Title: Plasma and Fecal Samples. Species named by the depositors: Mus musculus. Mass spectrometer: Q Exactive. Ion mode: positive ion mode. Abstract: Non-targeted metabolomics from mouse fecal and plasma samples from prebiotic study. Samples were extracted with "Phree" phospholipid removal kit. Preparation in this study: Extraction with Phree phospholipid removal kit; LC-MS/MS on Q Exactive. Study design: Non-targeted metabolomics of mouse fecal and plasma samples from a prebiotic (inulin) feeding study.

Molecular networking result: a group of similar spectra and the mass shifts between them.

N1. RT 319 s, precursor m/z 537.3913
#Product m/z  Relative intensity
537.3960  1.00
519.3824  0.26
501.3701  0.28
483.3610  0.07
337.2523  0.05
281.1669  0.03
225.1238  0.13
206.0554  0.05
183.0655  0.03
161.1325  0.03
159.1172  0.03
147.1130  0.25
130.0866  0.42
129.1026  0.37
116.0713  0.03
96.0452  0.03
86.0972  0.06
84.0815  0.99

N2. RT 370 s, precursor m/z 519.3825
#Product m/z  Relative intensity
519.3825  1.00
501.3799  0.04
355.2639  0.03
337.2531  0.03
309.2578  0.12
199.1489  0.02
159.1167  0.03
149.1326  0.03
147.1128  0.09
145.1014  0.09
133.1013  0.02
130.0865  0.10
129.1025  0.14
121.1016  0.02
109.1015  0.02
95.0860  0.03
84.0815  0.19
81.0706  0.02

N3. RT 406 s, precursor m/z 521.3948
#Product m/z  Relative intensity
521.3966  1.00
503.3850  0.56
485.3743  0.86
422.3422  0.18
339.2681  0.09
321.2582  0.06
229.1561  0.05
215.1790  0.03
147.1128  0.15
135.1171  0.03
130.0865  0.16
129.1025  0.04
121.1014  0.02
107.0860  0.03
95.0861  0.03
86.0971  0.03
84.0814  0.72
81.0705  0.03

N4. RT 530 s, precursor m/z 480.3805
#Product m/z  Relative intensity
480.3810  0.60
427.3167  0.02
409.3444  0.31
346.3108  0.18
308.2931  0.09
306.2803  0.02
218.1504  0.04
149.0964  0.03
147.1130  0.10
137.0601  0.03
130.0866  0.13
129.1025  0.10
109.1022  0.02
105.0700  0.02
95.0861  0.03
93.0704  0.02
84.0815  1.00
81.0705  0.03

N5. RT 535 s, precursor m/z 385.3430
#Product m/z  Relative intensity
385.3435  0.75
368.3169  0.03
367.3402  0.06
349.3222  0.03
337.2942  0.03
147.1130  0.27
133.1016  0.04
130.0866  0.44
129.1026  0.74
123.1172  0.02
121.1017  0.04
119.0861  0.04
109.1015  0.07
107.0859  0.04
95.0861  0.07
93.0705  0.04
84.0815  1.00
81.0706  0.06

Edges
N1 - N5: 152.0483 (+C8H8O3)
N2 - N5: 134.0396 (+C8H6O2)
N4 - N5: 95.0375 (+C5H5NO)
N1 - N3: 15.9965 (+O)

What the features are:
N5: Level 2: Lys-C16:0 | C22H44N2O3 | [M+H]+ | CCCCCCCCCCCCCCCC(=O)NC(CCCCN)C(=O)O The isomer CCCCCCCCCCCCCCCC(=O)NCCCCC(N)C(=O)O fits about as well. (Carboxylic acids and derivatives)
N1: Fragments: 501.3701 C30H49N2O4+, 130.0866 C6H12NO2+, 129.1026 C6H13N2O+, 84.0815 C5H10N+. [M+H]+, C30H52N2O6, CC(CCC(=O)NC(CCCCN)C(=O)O)C1CCC2C3C(O)CC4CC(O)CCC4(C)C3CC(O)C12C, Lys-CA [level 2] Ambiguous: Lys-bMCA (CC(CCC(=O)NC(CCCCN)C(=O)O)C1CCC2C3C(O)C(O)C4CC(O)CCC4(C)C3CCC12C) fits too.
N2: The ion is C30H51N2O5+.
N4: Fragments: 409.3444 C24H45N2O3+, 84.0815 C5H10N+. Level 3: related to FA 18:2 amide of lysine, with +C3H5NO (+71.0371 Da). So [M+H]+ of C27H49N3O4. Treat the relationship as a lead only.
N3: Likely formula C30H52N2O5 ([M+H]+, ion C30H53N2O5+). Likely class: Steroids and steroid derivatives.
